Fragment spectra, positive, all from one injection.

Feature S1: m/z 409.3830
big peaks (>30%): 69.071 [C5H9+],81.071 [C6H9+],95.086 [C7H11+],107.086 [C8H11+],109.102 [C8H13+],121.102 [C9H13+],409.383 [precursor] | mid-size peaks (10-30%): 55.055 [C4H7+],67.055 [C5H7+],83.086 [C6H11+],93.070 [C7H9+],105.070 [C8H9+],119.086 [C9H11+],123.117 [C9H15+],133.101 [C10H13+],135.117 [C10H15+],137.132 [C10H17+],147.117 [C11H15+],149.133 [C11H17+],159.117 [C12H15+],161.132 [C12H17+],173.133 [C13H17+]
ID: Ion formula C30H49+; adduct and structure open. Confidence 1.00. CE 27.5.

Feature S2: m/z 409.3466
big peaks (>30%): 95.086 [C7H11+],409.346 [precursor] | mid-size peaks (10-30%): 69.071 [C5H9+],81.071 [C6H9+],93.070 [C7H9+],105.070 [C8H9+],107.086 [C8H11+],109.102 [C8H13+],119.086 [C9H11+],121.101 [C9H13+],131.086 [C10H11+],133.101 [C10H13+],145.101 [C11H13+],163.148 [C12H19+],177.164 [C13H21+],187.148 [C14H19+],189.164 [C14H21+],201.164 [C15H21+],255.211 [C19H27+ (loss of C10H18O)],257.226 [C19H29+ (loss of C10H16O)],269.226 [C20H29+ (loss of C9H16O)],391.336 [C29H43+ (loss of H2O)]
ID: Ion formula C29H45O+; adduct and structure open. Confidence 1.00. CE 27.5.

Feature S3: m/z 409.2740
big peaks (>30%): 81.071 [C6H9+],91.055 [C7H7+],93.071 [C7H9+],95.050 [C6H7O+],95.086 [C7H11+],105.070 [C8H9+],107.086 [C8H11+],109.102 [C8H13+],119.086 [C9H11+],121.102 [C9H13+],133.101 [C10H13+],145.101 [C11H13+],147.117 [C11H15+],157.101 [C12H13+],159.117 [C12H15+],221.154 [C14H21O2+ (loss of C13H16O)],409.273 [precursor] | mid-size peaks (10-30%): 67.055 [C5H7+],79.055 [C6H7+],131.086 [C10H11+],163.148 [C12H19+],175.148 [C13H19+]
ID: Ion formula C27H37O3+; adduct and structure open. Confidence 0.99. CE 27.5.

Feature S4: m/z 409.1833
big peaks (>30%): 409.183 [precursor] | mid-size peaks (10-30%): 203.053 [C6H12NaO6+] | small peaks (<10%): 67.055,69.034,81.070,85.065,93.070,95.086 [C7H11+],98.976,99.081 [C6H11O+],107.086,109.102 [C8H13+],110.976,119.086,121.102,125.096 [C8H13O+],133.101,193.159,211.169,215.094,229.121 [C13H18NaO2+ (loss of C6H12O6)],229.181
ID: C19H30NaO8+; most likely C19H30O8 as [M+Na]+. No structure assigned. Confidence 0.97. CE 27.5.

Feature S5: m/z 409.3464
big peaks (>30%): 409.345 [precursor] | mid-size peaks (10-30%): 81.071 [C6H9+],95.086 [C7H11+],107.086 [C8H11+],109.102 [C8H13+],121.101 [C9H13+],149.133 [C11H17+] | small peaks (<10%): 67.055 [C5H7+],69.071 [C5H9+],93.071 [C7H9+],105.070 [C8H9+],119.086 [C9H11+],123.117 [C9H15+],133.101 [C10H13+],135.117 [C10H15+],137.132 [C10H17+],145.101 [C11H13+],147.116 [C11H15+],161.132 [C12H17+],163.148 [C12H19+],177.164 [C13H21+],191.179 [C14H23+]
ID: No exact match. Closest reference: Allobetulin, CC1(C)CCC23CCC4(C)C(CCC5C6(C)CCC(O)C(C)(C)C6CCC54C)C2C1OC3 ([M+H-H2O]+ 425.3778), shifted by -16.0313 (-CH4). That gives C29H45O+. CE 27.5.

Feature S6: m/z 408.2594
big peaks (>30%): 99.081 [C6H11O+],133.101 [C10H13+],175.148 [C13H19+],193.159 [C13H21O+],211.169 [C13H23O2+ (loss of C6H15NO6)] | mid-size peaks (10-30%): 85.029 [C4H5O2+],85.066 [C5H9O+],93.070 [C7H9+],95.050 [C6H7O+],95.086 [C7H11+],105.070 [C8H9+],107.086 [C8H11+],109.102 [C8H13+],119.086 [C9H11+],135.117 [C10H15+],137.096 [C9H13O+] | small peaks (<10%): 55.055 [C4H7+],81.071 [C6H9+],121.101 [C9H13+],123.117 [C9H15+],124.040,127.039
ID: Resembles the [M+NH4]+ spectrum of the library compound (CC(=O)CCC1=C(C)C(OC2OC(CO)C(O)C(O)C2O)C(O)CC1(C)C, m/z 406.2435); the precursor differs by +H2. Formula C19H34O8, [M+NH4]+. The link is tentative. CE 27.5.

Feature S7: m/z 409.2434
big peaks (>30%): 95.050 [C6H7O+],99.081 [C6H11O+],211.169 [C13H23O2+ (loss of C6H14O7)] | mid-size peaks (10-30%): 95.086 [C7H11+],109.102 [C8H13+],135.117 [C10H15+],137.096 [C9H13O+],155.107 [C9H15O2+],193.159 [C13H21O+],229.180 [C13H25O3+ (loss of C6H12O6)] | small peaks (<10%): 55.055,67.055 [C5H7+],81.071 [C6H9+],83.086,85.029 [C4H5O2+],93.071 [C7H9+],97.029,107.086 [C8H11+],119.086 [C9H11+],121.101 [C9H13+],133.101 [C10H13+],175.149 [C13H19+]
ID: C19H37O9+; most likely C19H36O9 as [M+H]+. No structure assigned. Confidence 0.95. CE 27.5.

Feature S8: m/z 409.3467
big peaks (>30%): 409.347 [precursor] | mid-size peaks (10-30%): 81.071 [C6H9+],93.071 [C7H9+],95.086 [C7H11+],105.070 [C8H9+],107.086 [C8H11+],109.102 [C8H13+],119.086 [C9H11+],121.102 [C9H13+],133.101 [C10H13+],135.117 [C10H15+],147.117 [C11H15+],149.133 [C11H17+],163.148 [C12H19+],177.164 [C13H21+],187.148 [C14H19+],189.164 [C14H21+],201.164 [C15H21+],255.211 [C19H27+ (loss of C10H18O)],257.226 [C19H29+ (loss of C10H16O)],269.227 [C20H29+ (loss of C9H16O)],391.336 [C29H43+ (loss of H2O)]
ID: Ion formula C29H45O+; adduct and structure open. Confidence 1.00. CE 27.5.

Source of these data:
Source given for the study: Camellia sinensis
MS platform: Q Exactive
Data set: Reference metabolome of Camellia sinensis, several tissues, redundant spectra removed
